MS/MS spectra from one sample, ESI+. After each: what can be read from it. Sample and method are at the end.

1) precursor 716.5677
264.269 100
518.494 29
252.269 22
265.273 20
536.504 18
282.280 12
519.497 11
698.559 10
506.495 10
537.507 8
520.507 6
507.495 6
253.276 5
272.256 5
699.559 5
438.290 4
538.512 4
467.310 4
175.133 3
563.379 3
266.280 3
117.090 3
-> C40H77NO9, [M+H]+: HexCer 34:1;O3 or an isomer (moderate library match). Sum composition; the individual chains are not resolved. Compound class: hexosylceramide. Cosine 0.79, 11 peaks. Retention 586 s.

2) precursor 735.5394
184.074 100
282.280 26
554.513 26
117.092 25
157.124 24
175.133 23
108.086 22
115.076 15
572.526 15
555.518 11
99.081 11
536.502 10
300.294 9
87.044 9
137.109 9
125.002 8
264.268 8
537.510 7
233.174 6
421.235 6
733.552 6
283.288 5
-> Fragment formulas: 282.280 C18H36NO+, 175.133 C9H19O3+, 157.124 C9H17O2+, 117.092 C6H13O2+. Composition C42H76N2O6P+; not identified further. Retention 569 s.

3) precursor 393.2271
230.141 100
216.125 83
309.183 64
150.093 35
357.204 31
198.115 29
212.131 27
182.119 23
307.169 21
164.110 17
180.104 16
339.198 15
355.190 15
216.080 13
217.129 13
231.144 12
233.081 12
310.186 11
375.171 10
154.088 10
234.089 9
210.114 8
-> Likely formula C17H32N2O8 ([M+H]+, ion C17H33N2O8+). Likely class: Carboxylic acids and derivatives. Retention 75 s.

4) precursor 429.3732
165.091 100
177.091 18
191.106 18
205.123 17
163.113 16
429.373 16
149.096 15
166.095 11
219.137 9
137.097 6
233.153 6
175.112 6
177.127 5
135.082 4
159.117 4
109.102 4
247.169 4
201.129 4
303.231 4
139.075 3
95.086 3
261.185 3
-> Composition C29H49O2+; not identified further. Likely class: Prenol lipids. Retention 604 s.
Ranked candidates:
- Cc1c(C)c2c(c(C)c1O)C=CC(C)(CCCC(C)CCCC(C)CCCC(C)C)O2 as [M+H]+ (0.12)
- Tocopherylquinone, CC1=C(C)C(=O)C(CCC(C)(O)CCCC(C)CCCC(C)CCCC(C)C)=C(C)C1=O as [M+H-H2O]+ (0.09)
- Cc1c(C)c2c(c(C)c1O)CCC(C)(CCCC(C)CCCC(C)CCCC(C)(C)O)O2 as [M+H-H2O]+ (0.04)
- 13-hydroxy-alpha-tocopherol, Cc1c(C)c2c(c(C)c1O)CCC(C)(CCCC(C)CCCC(C)CCCC(C)CO)O2 as [M+H-H2O]+ (0.03)
- none of these (0.72)

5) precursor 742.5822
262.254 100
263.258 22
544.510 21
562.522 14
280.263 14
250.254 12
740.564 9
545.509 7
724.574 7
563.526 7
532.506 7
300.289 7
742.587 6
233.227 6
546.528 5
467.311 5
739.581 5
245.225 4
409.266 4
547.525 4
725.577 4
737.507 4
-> Likely formula C42H79NO9 ([M+H]+, ion C42H80NO9+). Likely class: Sphingolipids. Retention 600 s.

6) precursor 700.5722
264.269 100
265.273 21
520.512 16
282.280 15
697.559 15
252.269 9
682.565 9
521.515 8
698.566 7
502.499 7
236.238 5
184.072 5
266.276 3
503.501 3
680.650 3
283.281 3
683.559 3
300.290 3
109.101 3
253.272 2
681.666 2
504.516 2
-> [M+H]+ of HexCer 18:1;O2/16:0, C40H77NO8 (rule-based lipid annotation). Retention 599 s.

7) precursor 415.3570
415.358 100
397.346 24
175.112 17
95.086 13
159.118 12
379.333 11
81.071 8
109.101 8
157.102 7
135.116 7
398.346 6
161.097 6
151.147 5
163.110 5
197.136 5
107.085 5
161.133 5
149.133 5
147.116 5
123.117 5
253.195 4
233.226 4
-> Fragments: 397.346 C28H45O+, 175.112 C12H15O+, 159.118 C12H15+, 95.086 C7H11+. Likely formula C28H46O2 ([M+H]+, ion C28H47O2+). Likely class: Steroids and steroid derivatives. Retention 549 s.
Ranked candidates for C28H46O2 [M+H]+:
- CC(C)C(C)CCC(C)C1CCC2C3C(C=O)=C4CC(O)CCC4(C)C3CCC12C (0.17)
- 7-Ketocampesterol, CC(C)C(C)CCC(C)C1CCC2C3C(=O)C=C4CC(O)CCC4(C)C3CCC12C (0.12)
- CCC(CCCC1CCC2C3C(=O)C=C4CC(O)CCC4(C)C3CCC12C)C(C)C (0.03)
- none of these (0.68)

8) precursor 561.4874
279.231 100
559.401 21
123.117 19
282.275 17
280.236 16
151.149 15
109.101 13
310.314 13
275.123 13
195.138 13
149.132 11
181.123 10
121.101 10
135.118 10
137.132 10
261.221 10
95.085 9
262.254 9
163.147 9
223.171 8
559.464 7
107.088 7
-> Assigned ions: 279.231 C18H31O2+, 123.117 C9H15+. Composition C36H65O4+; not identified further. Likely class: Fatty Acyls. Retention 600 s.

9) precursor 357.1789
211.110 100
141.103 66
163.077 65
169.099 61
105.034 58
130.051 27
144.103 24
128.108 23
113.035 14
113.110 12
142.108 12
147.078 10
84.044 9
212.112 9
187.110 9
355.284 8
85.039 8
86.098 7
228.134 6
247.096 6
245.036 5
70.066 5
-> Likely formula C15H24N4O6 ([M+H]+, ion C15H25N4O6+). Likely class: Carboxylic acids and derivatives. Retention 51 s.
Ranked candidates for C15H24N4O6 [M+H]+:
- CC(C)CC1NC(=O)C(CC(=O)NC(CCC(N)=O)C(=O)O)NC1=O (in silico) (0.15)
- none of these (0.85)

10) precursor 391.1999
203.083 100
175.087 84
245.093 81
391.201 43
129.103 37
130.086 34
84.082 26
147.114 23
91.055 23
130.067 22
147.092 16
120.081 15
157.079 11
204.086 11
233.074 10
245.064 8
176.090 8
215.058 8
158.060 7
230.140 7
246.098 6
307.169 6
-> Likely formula C19H26N4O5 ([M+H]+, ion C19H27N4O5+). Likely class: Carboxylic acids and derivatives. Retention 42 s.
Ranked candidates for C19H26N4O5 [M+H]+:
- NCCCCC(NC(=O)CC1NC(=O)C(Cc2ccccc2)NC1=O)C(=O)O (in silico) (0.19)
- none of these (0.81)

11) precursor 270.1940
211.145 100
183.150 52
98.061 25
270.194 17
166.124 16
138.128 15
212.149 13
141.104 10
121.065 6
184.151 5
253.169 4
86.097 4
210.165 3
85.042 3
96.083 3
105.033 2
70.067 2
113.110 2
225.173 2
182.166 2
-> Likely formula C12H23N5O2 ([M+H]+, ion C12H24N5O2+). Likely class: Carboxylic acids and derivatives. Retention 42 s.
Ranked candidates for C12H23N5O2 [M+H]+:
- cyclo(L-Leu-Arg), CC(C)CC1NC(=O)C(CCCNC(=N)N)NC1=O (0.44)
- CCC(C)C1NC(=O)C(CCCNC(=N)N)NC1=O (in silico) (0.07)
- none of these (0.49)

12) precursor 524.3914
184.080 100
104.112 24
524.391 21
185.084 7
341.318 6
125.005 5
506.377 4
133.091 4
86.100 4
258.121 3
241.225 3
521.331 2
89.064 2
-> Not annotated. Retention 431 s.

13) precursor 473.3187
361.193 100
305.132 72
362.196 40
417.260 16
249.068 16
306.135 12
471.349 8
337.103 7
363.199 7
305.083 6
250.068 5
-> Likely formula C29H45O3P ([M+H]+, ion C29H46O3P+). Likely class: Benzene and substituted derivatives. Retention 561 s.
Ranked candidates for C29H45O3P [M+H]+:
- CC(C)(C)c1ccc(OP(C)(=O)Oc2ccc(C(C)(C)C)cc2C(C)(C)C)c(C(C)(C)C)c1 (0.25)
- bis(2,4-ditert-butylphenyl) methyl phosphite, COP(Oc1ccc(C(C)(C)C)cc1C(C)(C)C)Oc1ccc(C(C)(C)C)cc1C(C)(C)C (0.14)
- Cc1cc(C(C)(C)C)c(OP(O)Oc2ccc(C(C)(C)C)cc2C(C)(C)C)c(C(C)(C)C)c1 (0.11)
- none of these (0.50)

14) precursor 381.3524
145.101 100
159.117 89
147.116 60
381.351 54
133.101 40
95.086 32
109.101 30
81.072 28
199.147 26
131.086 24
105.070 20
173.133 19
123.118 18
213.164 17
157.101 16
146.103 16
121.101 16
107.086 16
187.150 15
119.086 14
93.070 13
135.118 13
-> Peaks explained: 159.117 C12H15+, 145.101 C11H13+. Composition C28H45+; not identified further. Likely class: Steroids and steroid derivatives. Retention 541 s.

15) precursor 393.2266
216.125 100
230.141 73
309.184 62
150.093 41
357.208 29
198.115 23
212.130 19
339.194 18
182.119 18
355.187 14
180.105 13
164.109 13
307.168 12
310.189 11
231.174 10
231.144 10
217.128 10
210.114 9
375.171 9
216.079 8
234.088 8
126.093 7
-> Fragments: 309.184 C16H25N2O4+, 216.125 C10H18NO4+, 212.130 C11H18NO3+, 150.093 C9H12NO+. Likely formula C17H32N2O8 ([M+H]+, ion C17H33N2O8+). Likely class: Carboxylic acids and derivatives. Retention 76 s.

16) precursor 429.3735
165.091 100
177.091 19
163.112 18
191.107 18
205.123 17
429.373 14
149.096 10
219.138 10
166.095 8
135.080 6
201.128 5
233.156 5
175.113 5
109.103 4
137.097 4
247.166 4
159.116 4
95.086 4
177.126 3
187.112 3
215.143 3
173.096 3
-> Composition C29H49O2+; not identified further. Likely class: Prenol lipids. Retention 606 s.
Ranked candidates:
- Cc1c(C)c2c(c(C)c1O)C=CC(C)(CCCC(C)CCCC(C)CCCC(C)C)O2 as [M+H]+ (0.12)
- Tocopherylquinone, CC1=C(C)C(=O)C(CCC(C)(O)CCCC(C)CCCC(C)CCCC(C)C)=C(C)C1=O as [M+H-H2O]+ (0.09)
- Cc1c(C)c2c(c(C)c1O)CCC(C)(CCCC(C)CCCC(C)CCCC(C)(C)O)O2 as [M+H-H2O]+ (0.04)
- 13-hydroxy-alpha-tocopherol, Cc1c(C)c2c(c(C)c1O)CCC(C)(CCCC(C)CCCC(C)CCCC(C)CO)O2 as [M+H-H2O]+ (0.03)
- none of these (0.72)

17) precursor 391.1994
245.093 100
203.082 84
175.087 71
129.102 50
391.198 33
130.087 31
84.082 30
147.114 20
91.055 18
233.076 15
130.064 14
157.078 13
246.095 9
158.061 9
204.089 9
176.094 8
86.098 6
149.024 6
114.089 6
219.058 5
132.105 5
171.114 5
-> Main product ions: 245.093 C13H13N2O3+, 203.082 C11H11N2O2+, 175.087 C10H11N2O+, 130.087 C6H12NO2+, 129.102 C6H13N2O+, 84.082 C5H10N+. Likely formula C19H26N4O5 ([M+H]+, ion C19H27N4O5+). Likely class: Carboxylic acids and derivatives. Retention 41 s.
Ranked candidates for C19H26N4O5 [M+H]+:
- NCCCCC(NC(=O)CC1NC(=O)C(Cc2ccccc2)NC1=O)C(=O)O (in silico) (0.19)
- none of these (0.81)

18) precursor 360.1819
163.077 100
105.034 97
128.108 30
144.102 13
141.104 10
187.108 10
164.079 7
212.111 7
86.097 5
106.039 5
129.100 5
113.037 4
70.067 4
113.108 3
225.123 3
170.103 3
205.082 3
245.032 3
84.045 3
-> Peaks explained: 163.077 C10H11O2+, 105.034 C7H5O+. Composition C20H26NO5+; not identified further. Likely class: Benzene and substituted derivatives. Retention 49 s.

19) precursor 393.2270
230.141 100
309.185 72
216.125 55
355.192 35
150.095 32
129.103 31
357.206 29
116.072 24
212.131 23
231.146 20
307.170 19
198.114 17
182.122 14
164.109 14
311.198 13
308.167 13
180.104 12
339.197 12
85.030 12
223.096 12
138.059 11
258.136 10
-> Likely formula C17H32N2O8 ([M+H]+, ion C17H33N2O8+). Likely class: Carboxylic acids and derivatives. Retention 101 s.

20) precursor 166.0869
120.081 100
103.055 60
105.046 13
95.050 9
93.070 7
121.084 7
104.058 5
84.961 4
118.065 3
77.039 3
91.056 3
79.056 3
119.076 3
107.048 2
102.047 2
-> Assigned ions: 120.081 C8H10N+, 103.055 C8H7+, 95.050 C6H7O+, 93.070 C7H9+. Putatively Phenylalanine (C9H11NO2, [M+H]+): NC(Cc1ccccc1)C(=O)O Regioisomers cannot be ruled out by MS2. Class: Carboxylic acids and derivatives. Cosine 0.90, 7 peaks. Retention 31 s.

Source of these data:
Species: Homo sapiens
Acquired on: maXis
Preparation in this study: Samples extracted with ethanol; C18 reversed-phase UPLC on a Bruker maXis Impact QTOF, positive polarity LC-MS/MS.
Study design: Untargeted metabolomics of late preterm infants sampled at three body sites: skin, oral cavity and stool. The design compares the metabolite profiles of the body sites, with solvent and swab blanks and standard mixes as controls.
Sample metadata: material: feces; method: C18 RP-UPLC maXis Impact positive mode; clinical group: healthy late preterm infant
